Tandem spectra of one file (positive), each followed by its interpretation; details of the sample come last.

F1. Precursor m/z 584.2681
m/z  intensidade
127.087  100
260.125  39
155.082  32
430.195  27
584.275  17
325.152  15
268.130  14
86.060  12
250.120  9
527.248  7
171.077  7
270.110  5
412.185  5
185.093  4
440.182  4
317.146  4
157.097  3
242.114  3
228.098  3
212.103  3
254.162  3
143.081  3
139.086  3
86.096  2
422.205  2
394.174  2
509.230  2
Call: Ion C24H38N7O10+, likely [M+H]+ of C24H37N7O10; structure open. Class: Polypeptides. (p = 0.99). RT 76 s.
Peaks:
  86.060 = C4H8NO+
  127.087 = C6H11N2O+
  155.082 = C7H11N2O2+
  171.077 = C7H11N2O3+
  185.093 = C8H13N2O3+
  250.120 = C12H16N3O3+
  270.110 = C12H12N7O+
  317.146 = C12H21N4O6+
  412.185 = C22H26N3O5+ (loss of C2H12N4O5)
  584.275 = precursor

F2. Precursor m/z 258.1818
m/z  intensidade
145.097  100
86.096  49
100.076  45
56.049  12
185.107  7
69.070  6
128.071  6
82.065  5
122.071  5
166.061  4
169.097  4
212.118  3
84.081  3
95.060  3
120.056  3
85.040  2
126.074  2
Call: Ion C12H24N3O3+, likely [M+H]+ of C12H23N3O3; structure open. Class: Carboxylic acids and derivatives. (p = 0.96). RT 75 s.
Peaks:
  56.049 = C3H6N+
  69.070 = C5H9+ (loss of C7H15N3O3)
  82.065 = C5H8N+ (loss of C7H16N2O3)
  86.096 = C5H12N+ (loss of C7H12N2O3)
  100.076 = C5H10NO+ (loss of C7H14N2O2)
  122.071 = C6H8N3+ (loss of C6H16O3)
  128.071 = C6H10NO2+ (loss of C6H14N2O)
  145.097 = C6H13N2O2+ (loss of C6H11NO)

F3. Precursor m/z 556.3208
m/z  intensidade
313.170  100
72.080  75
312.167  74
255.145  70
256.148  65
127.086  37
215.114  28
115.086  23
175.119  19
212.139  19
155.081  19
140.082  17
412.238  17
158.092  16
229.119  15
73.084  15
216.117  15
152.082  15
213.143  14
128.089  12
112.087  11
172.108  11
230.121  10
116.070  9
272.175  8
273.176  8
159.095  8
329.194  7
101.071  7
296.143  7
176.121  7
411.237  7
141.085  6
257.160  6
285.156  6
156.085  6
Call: Ion C23H42N9O7+, likely [M+H]+ of C23H41N9O7; structure open. Class: Polypeptides. (p = 0.96). RT 79 s.
Peaks:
  72.080 = C4H10N+
  101.071 = C4H9N2O+
  112.087 = C5H10N3+
  115.086 = C5H11N2O+
  116.070 = C5H10NO2+
  127.086 = C6H11N2O+
  140.082 = C6H10N3O+
  152.082 = C7H10N3O+
  155.081 = C7H11N2O2+
  158.092 = C6H12N3O2+
  172.108 = C7H14N3O2+
  175.119 = C6H15N4O2+
  212.139 = C10H18N3O2+
  215.114 = C8H15N4O3+
  229.119 = C10H17N2O4+
  255.145 = C11H19N4O3+
  257.160 = C11H21N4O3+
  285.156 = C12H21N4O4+
  312.167 = C13H22N5O4+
  329.194 = C13H25N6O4+

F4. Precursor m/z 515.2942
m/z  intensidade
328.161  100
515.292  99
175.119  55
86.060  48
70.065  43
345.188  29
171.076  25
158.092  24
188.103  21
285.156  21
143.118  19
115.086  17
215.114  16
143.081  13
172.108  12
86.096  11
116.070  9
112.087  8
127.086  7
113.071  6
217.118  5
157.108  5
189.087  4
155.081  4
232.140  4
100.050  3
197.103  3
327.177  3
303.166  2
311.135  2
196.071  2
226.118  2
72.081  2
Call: Ion C21H39N8O7+, likely [M+H]+ of C21H38N8O7; structure open. (p = 1.00). RT 80 s.
Peaks:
  70.065 = C4H8N+
  86.060 = C4H8NO+
  86.096 = C5H12N+
  112.087 = C5H10N3+
  113.071 = C5H9N2O+
  115.086 = C5H11N2O+
  116.070 = C5H10NO2+
  127.086 = C6H11N2O+
  143.081 = C6H11N2O2+
  143.118 = C7H15N2O+
  155.081 = C7H11N2O2+
  157.108 = C6H13N4O+
  158.092 = C6H12N3O2+
  171.076 = C7H11N2O3+
  172.108 = C7H14N3O2+
  175.119 = C6H15N4O2+
  188.103 = C7H14N3O3+
  189.087 = C7H13N2O4+
  215.114 = C8H15N4O3+
  285.156 = C12H21N4O4+
  328.161 = C13H22N5O5+ (loss of C8H17N3O2)
  345.188 = C13H25N6O5+ (loss of C8H14N2O2)
  515.292 = precursor

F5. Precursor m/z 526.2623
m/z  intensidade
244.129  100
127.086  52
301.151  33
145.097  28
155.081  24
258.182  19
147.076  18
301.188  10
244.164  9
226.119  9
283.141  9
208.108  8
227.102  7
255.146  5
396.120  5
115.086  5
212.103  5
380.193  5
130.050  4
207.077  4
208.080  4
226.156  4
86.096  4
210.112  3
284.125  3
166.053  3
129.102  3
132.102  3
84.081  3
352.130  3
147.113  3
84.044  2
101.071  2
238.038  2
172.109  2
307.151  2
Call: Ion C22H36N7O8+, likely [M+H]+ of C22H35N7O8; structure open. Class: Polypeptides. (p = 0.94). RT 77 s.
Peaks:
  115.086 = C5H11N2O+
  127.086 = C6H11N2O+
  130.050 = C5H8NO3+
  145.097 = C6H13N2O2+
  147.076 = C5H11N2O3+
  155.081 = C7H11N2O2+
  208.108 = C10H14N3O2+
  212.103 = C9H14N3O3+
  226.119 = C10H16N3O3+
  227.102 = C10H15N2O4+
  244.129 = C10H18N3O4+
  255.146 = C11H19N4O3+
  258.182 = C12H24N3O3+
  283.141 = C12H19N4O4+
  301.151 = C12H21N4O5+
  301.188 = C13H25N4O4+
  380.193 = C17H26N5O5+ (loss of C5H10N2O3)

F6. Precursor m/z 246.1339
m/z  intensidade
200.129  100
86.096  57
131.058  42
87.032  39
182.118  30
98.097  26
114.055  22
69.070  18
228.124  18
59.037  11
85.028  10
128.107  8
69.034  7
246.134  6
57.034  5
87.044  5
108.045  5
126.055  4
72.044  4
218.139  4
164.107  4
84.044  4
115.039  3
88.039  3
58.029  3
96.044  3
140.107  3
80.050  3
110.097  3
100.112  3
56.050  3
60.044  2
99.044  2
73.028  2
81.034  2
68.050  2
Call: Ion formula C11H20NO5+; adduct and structure open. Class: Carboxylic acids and derivatives. (p = 1.00). RT 82 s.
Peaks:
  57.034 = C3H5O+ (loss of C8H15NO4)
  69.034 = C4H5O+ (loss of C7H15NO4)
  69.070 = C5H9+ (loss of C6H11NO5)
  85.028 = C4H5O2+ (loss of C7H15NO3)
  86.096 = C5H12N+ (loss of C6H8O5)
  87.044 = C4H7O2+ (loss of C7H13NO3)
  98.097 = C6H12N+ (loss of C5H8O5)
  108.045 = C6H6NO+ (loss of C5H14O4)
  114.055 = C5H8NO2+ (loss of C6H12O3)
  128.107 = C7H14NO+ (loss of C4H6O4)
  182.118 = C10H16NO2+ (loss of CH2O2 + H2O)
  200.129 = C10H18NO3+ (loss of CH2O2)
  228.124 = C11H18NO4+ (loss of H2O)
  246.134 = precursor

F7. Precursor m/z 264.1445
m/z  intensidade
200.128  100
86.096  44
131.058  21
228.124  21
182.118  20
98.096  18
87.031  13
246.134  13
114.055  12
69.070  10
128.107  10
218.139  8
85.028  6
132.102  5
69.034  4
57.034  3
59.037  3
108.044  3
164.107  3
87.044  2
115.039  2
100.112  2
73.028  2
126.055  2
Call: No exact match. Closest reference: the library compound, CC(C)(C)C(N)C(=O)OCC(=O)C(O)C(O)C(O)CO ([M+H]+ 294.1547), shifted by -30.0106 (-CH2O). Likely C11H21NO6, observed as [M+H]+. The scaffold is a hypothesis. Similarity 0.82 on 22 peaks. RT 81 s.
Peaks:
  69.070 = C5H9+ (loss of C6H13NO6)
  85.028 = C4H5O2+ (loss of C7H17NO4)
  86.096 = C5H12N+ (loss of C6H10O6)
  98.096 = C6H12N+ (loss of C5H10O6)
  126.055 = C6H8NO2+ (loss of C5H14O4)
  128.107 = C7H14NO+ (loss of C4H8O5)
  132.102 = C6H14NO2+ (loss of C5H8O4)
  164.107 = C10H14NO+ (loss of CH8O5)
  182.118 = C10H16NO2+ (loss of CH6O4)
  200.128 = C10H18NO3+ (loss of CH2O2 + H2O)
  218.139 = C10H20NO4+ (loss of CH2O2)
  228.124 = C11H18NO4+ (loss of 2 H2O)
  246.134 = C11H20NO5+ (loss of H2O)

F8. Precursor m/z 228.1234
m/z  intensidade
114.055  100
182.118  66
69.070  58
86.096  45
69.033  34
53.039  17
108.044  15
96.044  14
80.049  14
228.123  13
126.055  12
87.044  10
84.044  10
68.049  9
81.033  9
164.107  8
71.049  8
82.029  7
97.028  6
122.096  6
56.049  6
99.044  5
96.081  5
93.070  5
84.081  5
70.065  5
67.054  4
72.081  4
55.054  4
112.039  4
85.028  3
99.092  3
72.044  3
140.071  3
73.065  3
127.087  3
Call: Ion formula C11H18NO4+; adduct and structure open. Class: Carboxylic acids and derivatives. (p = 0.99). RT 81 s.
Peaks:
  53.039 = C4H5+ (loss of C7H13NO4)
  55.054 = C4H7+ (loss of C7H11NO4)
  56.049 = C3H6N+ (loss of C8H12O4)
  67.054 = C5H7+ (loss of C6H11NO4)
  68.049 = C4H6N+ (loss of C7H12O4)
  69.033 = C4H5O+ (loss of C7H13NO3)
  69.070 = C5H9+ (loss of C6H9NO4)
  70.065 = C4H8N+ (loss of C7H10O4)
  71.049 = C4H7O+ (loss of C7H11NO3)
  72.081 = C4H10N+ (loss of C7H8O4)
  80.049 = C5H6N+ (loss of C6H12O4)
  81.033 = C5H5O+ (loss of C6H13NO3)
  82.029 = C4H4NO+ (loss of C7H14O3)
  84.044 = C4H6NO+ (loss of C7H12O3)
  84.081 = C5H10N+ (loss of C6H8O4)
  86.096 = C5H12N+ (loss of C6H6O4)
  87.044 = C4H7O2+ (loss of C7H11NO2)
  93.070 = C7H9+ (loss of C4H9NO4)
  96.044 = C5H6NO+ (loss of C6H12O3)
  96.081 = C6H10N+ (loss of C5H8O4)
  97.028 = C5H5O2+ (loss of C6H13NO2)
  99.044 = C5H7O2+ (loss of C6H11NO2)
  108.044 = C6H6NO+ (loss of C5H12O3)
  112.039 = C5H6NO2+ (loss of C6H12O2)
  114.055 = C5H8NO2+ (loss of C6H10O2)
  122.096 = C8H12N+ (loss of C3H6O4)
  126.055 = C6H8NO2+ (loss of C5H10O2)
  164.107 = C10H14NO+ (loss of CH2O2 + H2O)
  182.118 = C10H16NO2+ (loss of CH2O2)
  228.123 = precursor

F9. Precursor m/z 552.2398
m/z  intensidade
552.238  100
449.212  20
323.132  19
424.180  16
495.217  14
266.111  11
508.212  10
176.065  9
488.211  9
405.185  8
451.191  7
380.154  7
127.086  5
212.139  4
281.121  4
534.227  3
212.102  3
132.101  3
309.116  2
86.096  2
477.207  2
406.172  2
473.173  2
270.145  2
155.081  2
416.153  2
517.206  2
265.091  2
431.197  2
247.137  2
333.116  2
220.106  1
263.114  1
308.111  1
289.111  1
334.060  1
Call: Ion C21H35N7NaO9+, likely [M+Na]+ of C21H35N7O9; structure open. Class: Polypeptides. Another ion of the same compound would help confirm this. (p = 0.90). RT 78 s.
Peaks:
  86.096 = C5H12N+
  127.086 = C6H11N2O+
  132.101 = C6H14NO2+
  212.102 = C9H14N3O3+
  212.139 = C10H18N3O2+
  220.106 = C9H15N3NaO2+
  247.137 = C7H20N4NaO4+
  263.114 = C12H15N4O3+
  266.111 = C10H17N3NaO4+
  334.060 = C7H13N5NaO9+
  406.172 = C18H24N5O6+ (loss of C3H11N2NaO3)
  449.212 = C18H30N6NaO6+ (loss of C3H5NO3)
  451.191 = C17H28N6NaO7+ (loss of C4H7NO2)
  477.207 = C19H30N6NaO7+ (loss of C2H5NO2)
  495.217 = C19H32N6NaO8+ (loss of C2H3NO)
  508.212 = C19H31N7NaO8+ (loss of C2H4O)
  534.227 = C21H33N7NaO8+ (loss of H2O)
  552.238 = precursor

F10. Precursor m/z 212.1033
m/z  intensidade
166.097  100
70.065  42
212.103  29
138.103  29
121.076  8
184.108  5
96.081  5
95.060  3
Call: Ion C9H14N3O3+, likely [M+H]+ of C9H13N3O3; structure open. Class: Carboxylic acids and derivatives. (p = 0.91). RT 80 s.
Peaks:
  70.065 = C4H8N+ (loss of C5H6N2O3)
  96.081 = C6H10N+ (loss of C3H4N2O3)
  121.076 = C7H9N2+ (loss of C2H5NO3)
  138.103 = C7H12N3+ (loss of C2H2O3)
  166.097 = C8H12N3O+ (loss of CH2O2)
  184.108 = C8H14N3O2+ (loss of CO)
  212.103 = precursor

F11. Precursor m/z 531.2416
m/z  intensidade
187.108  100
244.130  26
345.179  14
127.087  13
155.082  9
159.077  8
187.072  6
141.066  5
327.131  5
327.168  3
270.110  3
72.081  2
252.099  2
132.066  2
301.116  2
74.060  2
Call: Ion C21H35N6O10+, likely [M+H]+ of C21H34N6O10; structure open. Class: Polypeptides. (p = 0.98). RT 85 s.
Peaks:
  127.087 = C6H11N2O+
  141.066 = C6H9N2O2+
  155.082 = C7H11N2O2+
  159.077 = C6H11N2O3+
  187.108 = C8H15N2O3+
  327.131 = C13H19N4O6+

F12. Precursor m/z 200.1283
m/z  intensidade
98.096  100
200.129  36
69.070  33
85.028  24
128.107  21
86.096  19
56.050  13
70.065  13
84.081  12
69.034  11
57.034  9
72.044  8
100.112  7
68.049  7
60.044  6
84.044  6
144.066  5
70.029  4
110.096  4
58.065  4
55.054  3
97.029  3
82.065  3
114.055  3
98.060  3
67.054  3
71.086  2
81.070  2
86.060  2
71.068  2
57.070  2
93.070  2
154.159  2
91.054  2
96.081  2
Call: Ion formula C10H18NO3+; adduct and structure open. Possibly formed in the source. (p = 0.98). RT 82 s.
Peaks:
  56.050 = C3H6N+ (loss of C7H12O3)
  57.034 = C3H5O+ (loss of C7H13NO2)
  60.044 = C2H6NO+ (loss of C8H12O2)
  68.049 = C4H6N+ (loss of C6H12O3)
  69.034 = C4H5O+ (loss of C6H13NO2)
  69.070 = C5H9+ (loss of C5H9NO3)
  70.029 = C3H4NO+ (loss of C7H14O2)
  70.065 = C4H8N+ (loss of C6H10O3)
  72.044 = C3H6NO+ (loss of C7H12O2)
  84.044 = C4H6NO+ (loss of C6H12O2)
  84.081 = C5H10N+ (loss of C5H8O3)
  85.028 = C4H5O2+ (loss of C6H13NO)
  86.096 = C5H12N+ (loss of C5H6O3)
  98.096 = C6H12N+ (loss of C4H6O3)
  100.112 = C6H14N+ (loss of C4H4O3)
  110.096 = C7H12N+ (loss of C3H6O3)
  128.107 = C7H14NO+ (loss of C3H4O2)
  144.066 = C6H10NO3+ (loss of C4H8)
  200.129 = precursor

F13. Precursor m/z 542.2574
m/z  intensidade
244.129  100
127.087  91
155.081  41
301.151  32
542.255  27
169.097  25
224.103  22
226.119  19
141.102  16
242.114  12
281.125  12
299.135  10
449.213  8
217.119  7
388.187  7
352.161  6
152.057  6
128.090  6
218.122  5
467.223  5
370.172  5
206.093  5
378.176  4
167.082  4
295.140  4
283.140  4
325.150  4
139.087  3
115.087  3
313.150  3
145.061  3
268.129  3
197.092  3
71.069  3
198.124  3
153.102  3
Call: Ion C22H36N7O9+, likely [M+H]+ of C22H35N7O9; structure open. Class: Polypeptides. (p = 0.99). RT 83 s.
Ranked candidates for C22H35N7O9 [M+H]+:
  0.15 CC(NC(=O)C1CCCN1C(=O)CNC(=O)C(CO)NC(=O)C1CCCN1C(=O)CN)C(=O)NCC(=O)O (in silico)
  0.85 none of these
Peaks:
  127.087 = C6H11N2O+
  141.102 = C7H13N2O+
  152.057 = C5H6N5O+
  155.081 = C7H11N2O2+
  167.082 = C8H11N2O2+
  169.097 = C8H13N2O2+
  206.093 = C10H12N3O2+
  217.119 = C9H17N2O4+
  224.103 = C10H14N3O3+
  226.119 = C10H16N3O3+
  242.114 = C10H16N3O4+
  244.129 = C10H18N3O4+
  281.125 = C12H17N4O4+
  370.172 = C15H24N5O6+ (loss of C7H12N2O3)
  388.187 = C20H26N3O5+ (loss of C2H10N4O4)
  467.223 = C20H31N6O7+ (loss of C2H5NO2)
  542.255 = precursor

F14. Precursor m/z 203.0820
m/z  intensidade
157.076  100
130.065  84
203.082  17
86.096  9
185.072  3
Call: Ion formula C11H11N2O2+; adduct and structure open. (p = 1.00). RT 84 s.
Peaks:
  130.065 = C9H8N+ (loss of C2H3NO2)
  157.076 = C10H9N2+ (loss of CH2O2)
  203.082 = precursor

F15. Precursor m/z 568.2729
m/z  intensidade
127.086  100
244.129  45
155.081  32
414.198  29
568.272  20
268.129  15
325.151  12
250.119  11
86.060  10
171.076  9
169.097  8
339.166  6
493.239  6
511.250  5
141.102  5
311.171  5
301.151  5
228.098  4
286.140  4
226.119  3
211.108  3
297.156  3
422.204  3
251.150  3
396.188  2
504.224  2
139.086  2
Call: Ion C24H38N7O9+, likely [M+H]+ of C24H37N7O9; structure open. Class: Polypeptides. (p = 0.95). RT 82 s.
Peaks:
  86.060 = C4H8NO+
  127.086 = C6H11N2O+
  141.102 = C7H13N2O+
  155.081 = C7H11N2O2+
  169.097 = C8H13N2O2+
  171.076 = C7H11N2O3+
  244.129 = C10H18N3O4+
  250.119 = C12H16N3O3+
  268.129 = C12H18N3O4+
  301.151 = C12H21N4O5+
  414.198 = C17H28N5O7+ (loss of C7H10N2O2)
  493.239 = C22H33N6O7+ (loss of C2H5NO2)
  511.250 = C22H35N6O8+ (loss of C2H3NO)
  568.272 = precursor

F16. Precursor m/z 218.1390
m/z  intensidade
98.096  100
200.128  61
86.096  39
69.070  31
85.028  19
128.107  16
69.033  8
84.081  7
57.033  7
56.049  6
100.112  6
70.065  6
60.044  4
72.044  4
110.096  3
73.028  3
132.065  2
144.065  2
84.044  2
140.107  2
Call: Ion formula C10H20NO4+; adduct and structure open. (p = 1.00). RT 81 s.
Peaks:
  56.049 = C3H6N+ (loss of C7H14O4)
  57.033 = C3H5O+ (loss of C7H15NO3)
  60.044 = C2H6NO+ (loss of C8H14O3)
  69.033 = C4H5O+ (loss of C6H15NO3)
  69.070 = C5H9+ (loss of C5H11NO4)
  70.065 = C4H8N+ (loss of C6H12O4)
  72.044 = C3H6NO+ (loss of C7H14O3)
  84.081 = C5H10N+ (loss of C5H10O4)
  85.028 = C4H5O2+ (loss of C6H15NO2)
  86.096 = C5H12N+ (loss of C5H8O4)
  98.096 = C6H12N+ (loss of C4H8O4)
  100.112 = C6H14N+ (loss of C4H6O4)
  128.107 = C7H14NO+ (loss of C3H6O3)
  200.128 = C10H18NO3+ (loss of H2O)

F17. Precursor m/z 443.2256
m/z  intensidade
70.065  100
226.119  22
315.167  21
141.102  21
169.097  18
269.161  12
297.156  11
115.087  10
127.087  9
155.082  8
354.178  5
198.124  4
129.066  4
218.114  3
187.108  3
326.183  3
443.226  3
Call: Ion C18H31N6O7+, likely [M+H]+ of C18H30N6O7; structure open. Class: Polypeptides. (p = 0.99). RT 82 s.
Ranked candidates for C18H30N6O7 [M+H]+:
  0.13 CC(N)C(=O)NCC(=O)N1CCCC1C(=O)NC(C)C(=O)NCC(=O)NC(C)C(=O)O (in silico)
  0.87 none of these
Peaks:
  70.065 = C4H8N+
  115.087 = C5H11N2O+
  127.087 = C6H11N2O+
  141.102 = C7H13N2O+
  155.082 = C7H11N2O2+
  169.097 = C8H13N2O2+
  226.119 = C10H16N3O3+
  269.161 = C12H21N4O3+ (loss of C6H10N2O4)
  297.156 = C13H21N4O4+ (loss of C5H10N2O3)
  315.167 = C13H23N4O5+ (loss of C5H8N2O2)
  354.178 = C15H24N5O5+ (loss of C3H7NO2)
  443.226 = precursor

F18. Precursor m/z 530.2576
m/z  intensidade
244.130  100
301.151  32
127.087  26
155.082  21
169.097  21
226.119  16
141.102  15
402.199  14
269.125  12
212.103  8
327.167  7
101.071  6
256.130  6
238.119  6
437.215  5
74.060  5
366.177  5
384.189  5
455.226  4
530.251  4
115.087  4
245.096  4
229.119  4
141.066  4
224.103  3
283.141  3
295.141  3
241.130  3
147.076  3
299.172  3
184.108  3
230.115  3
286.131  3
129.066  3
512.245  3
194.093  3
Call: Ion C21H36N7O9+, likely [M+H]+ of C21H35N7O9; structure open. Class: Polypeptides. (p = 0.97). RT 78 s.
Peaks:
  74.060 = C3H8NO+
  101.071 = C4H9N2O+
  127.087 = C6H11N2O+
  141.102 = C7H13N2O+
  155.082 = C7H11N2O2+
  169.097 = C8H13N2O2+
  212.103 = C9H14N3O3+
  226.119 = C10H16N3O3+
  238.119 = C11H16N3O3+
  244.130 = C10H18N3O4+
  269.125 = C11H17N4O4+
  301.151 = C12H21N4O5+
  327.167 = C14H23N4O5+
  384.189 = C16H26N5O6+ (loss of C5H10N2O3)
  402.199 = C16H28N5O7+ (loss of C5H8N2O2)
  437.215 = C19H29N6O6+ (loss of C2H7NO3)
  455.226 = C19H31N6O7+ (loss of C2H5NO2)
  530.251 = precursor

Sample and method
Source: Burkholderia
MS platform: Orbitrap ID-X
This injection: extract: butanol; method: Orbitrap ID-X LC-MS/MS; medium: 2S4G
Title: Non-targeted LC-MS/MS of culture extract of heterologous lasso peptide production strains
